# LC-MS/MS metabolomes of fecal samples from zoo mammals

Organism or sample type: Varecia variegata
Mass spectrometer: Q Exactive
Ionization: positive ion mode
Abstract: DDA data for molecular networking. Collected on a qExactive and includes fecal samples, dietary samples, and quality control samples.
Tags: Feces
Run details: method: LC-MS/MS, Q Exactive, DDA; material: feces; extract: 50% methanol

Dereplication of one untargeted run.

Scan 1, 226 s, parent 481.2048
151.039:0.021
151.075:0.061 = C9H11O2+
161.059:0.028
167.070:0.322 = C9H11O3+
175.075:0.097 = C11H11O2+
177.091:1.000 = C11H13O2+
192.078:0.023
193.086:0.651 = C11H13O3+
195.101:0.090 = C11H15O3+
203.107:0.174 = C13H15O2+
219.102:0.191 = C13H15O3+
235.097:0.041 = C13H15O4+
281.102:0.345 = C14H17O6+
355.152:0.029
395.104:0.021
C24H33O10+ fits the precursor and fragments; [M+H]+ of C24H32O10. Structure not assigned.

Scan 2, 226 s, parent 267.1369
81.070:0.032
91.055:0.026
95.049:0.029
95.085:0.032
97.065:0.027
97.995:0.024
107.049:0.314 = C7H7O+ (C11H12O lost)
107.086:0.025
109.065:0.027
109.101:0.048 = C8H13+ (C10H6O2 lost)
119.086:0.036
121.065:0.338 = C8H9O+ (C10H10O lost)
123.080:0.028
133.065:0.341 = C9H9O+ (C9H10O lost)
135.081:0.125 = C9H11O+ (C9H8O lost)
136.062:0.040
145.065:0.043 = C10H9O+ (C8H10O lost)
147.081:0.677 = C10H11O+ (C8H8O lost)
159.080:0.031
173.096:1.000 = C12H13O+ (C6H6O lost)
175.113:0.026
181.012:0.135
182.014:0.045
183.012:0.030
184.951:0.032
203.069:0.028
207.101:0.202
239.107:0.103 = C16H15O2+ (C2H4 lost)
The ion is C18H19O2+.
Chance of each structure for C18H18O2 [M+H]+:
- C=CCc1ccc2c(c1)C(C)C(c1ccc(O)cc1)O2 0.23
- Dienestrol, CC=C(C(=CC)c1ccc(O)cc1)c1ccc(O)cc1 0.03
- none of these 0.74

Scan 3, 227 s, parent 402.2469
67.054:0.048 = C5H7+
76.039:1.000 = C2H6NO2+
81.070:0.175 = C6H9+
93.070:0.035
95.085:0.270 = C7H11+
107.085:0.093 = C8H11+
109.101:0.122 = C8H13+
119.085:0.041 = C9H11+
121.101:0.491 = C9H13+
123.117:0.078 = C9H15+
131.086:0.085 = C10H11+
133.101:0.102 = C10H13+
135.117:0.515 = C10H15+
145.101:0.107 = C11H13+
147.117:0.115 = C11H15+
149.096:0.036
149.133:0.118 = C11H17+
151.112:0.031
161.132:0.046 = C12H17+
163.112:0.028
171.116:0.035
173.117:0.038
181.122:0.082 = C11H17O2+
203.128:0.037
217.195:0.173 = C16H25+ (C4H11NO7 lost)
218.154:0.029
227.179:0.166 = C17H23+ (C3H13NO7 lost)
235.206:0.612 = C16H27O+ (C4H9NO6 lost)
245.190:0.389 = C17H25O+ (C3H11NO6 lost)
263.200:0.938 = C17H27O2+ (C3H9NO5 lost)
281.211:0.992 = C17H29O3+ (C3H7NO4 lost)
299.221:0.030
310.239:0.030
338.233:0.101 = C19H32NO4+ (CH2O2 + H2O lost)
356.243:0.084 = C19H34NO5+ (CH2O2 lost)
366.230:0.027
The ion is C20H36NO7+. Likely class: Carboxylic acids and derivatives.

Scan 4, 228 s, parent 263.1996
67.054:0.183 = C5H7+ (C12H20O2 lost)
69.070:0.052 = C5H9+ (C12H18O2 lost)
79.054:0.118 = C6H7+ (C11H20O2 lost)
81.070:0.292 = C6H9+ (C11H18O2 lost)
83.085:0.114 = C6H11+ (C11H16O2 lost)
91.054:0.101 = C7H7+ (C10H20O2 lost)
93.070:0.289 = C7H9+ (C10H18O2 lost)
95.086:0.434 = C7H11+ (C10H16O2 lost)
105.070:0.130 = C8H9+ (C9H18O2 lost)
107.085:0.366 = C8H11+ (C9H16O2 lost)
109.101:0.179 = C8H13+ (C9H14O2 lost)
119.086:0.178 = C9H11+ (C8H16O2 lost)
121.101:0.488 = C9H13+ (C8H14O2 lost)
123.081:0.045 = C8H11O+ (C9H16O lost)
131.086:0.057 = C10H11+ (C7H16O2 lost)
133.101:0.116 = C10H13+ (C7H14O2 lost)
135.117:0.426 = C10H15+ (C7H12O2 lost)
145.101:0.117 = C11H13+ (C6H14O2 lost)
147.117:0.135 = C11H15+ (C6H12O2 lost)
149.012:0.121
149.132:0.145 = C11H17+ (C6H10O2 lost)
161.132:0.100 = C12H17+ (C5H10O2 lost)
163.112:0.060 = C11H15O+ (C6H12O lost)
167.022:0.051
173.133:0.063 = C13H17+ (C4H10O2 lost)
179.015:0.330
184.969:0.044
185.132:0.062 = C14H17+ (C3H10O2 lost)
187.148:0.155 = C14H19+ (C3H8O2 lost)
199.149:0.046 = C15H19+ (C2H8O2 lost)
223.005:0.098
223.048:0.056
227.179:0.056 = C17H23+ (2 H2O lost)
244.227:0.110
245.190:0.159 = C17H25O+ (H2O lost)
263.200:1.000 = precursor
The ion is C17H27O2+. Possibly an in-source product of 3.

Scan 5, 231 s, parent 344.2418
67.055:0.023
76.039:0.028
81.070:0.047 = C6H9+
95.085:0.057 = C7H11+
107.086:0.022
109.101:0.027
119.085:0.025
121.101:0.072 = C9H13+
131.085:0.024
133.101:0.035
135.117:0.056 = C10H15+
145.101:0.033
147.117:0.042 = C11H15+ (C7H19NO5 lost)
149.096:0.025
161.132:0.035
163.112:0.022
227.180:0.053 = C17H23+ (CH11NO5 lost)
244.206:0.090 = C17H26N+ (CH8O5 lost)
245.190:0.033
251.201:0.025
262.216:0.858 = C17H28NO+ (CH6O4 lost)
263.200:0.020
280.227:1.000 = C17H30NO2+ (CH2O2 + H2O lost)
290.212:0.023
298.236:0.034
308.221:0.154 = C18H30NO3+ (2 H2O lost)
326.232:0.138 = C18H32NO4+ (H2O lost)
C18H34NO5+; most likely C18H33NO5 as [M+H]+. No structure assigned.
Chance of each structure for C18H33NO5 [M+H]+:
- NC(C(=O)O)C(O)CCC=CCCCCCCCCCCC(=O)O (in silico) 0.13
- none of these 0.87
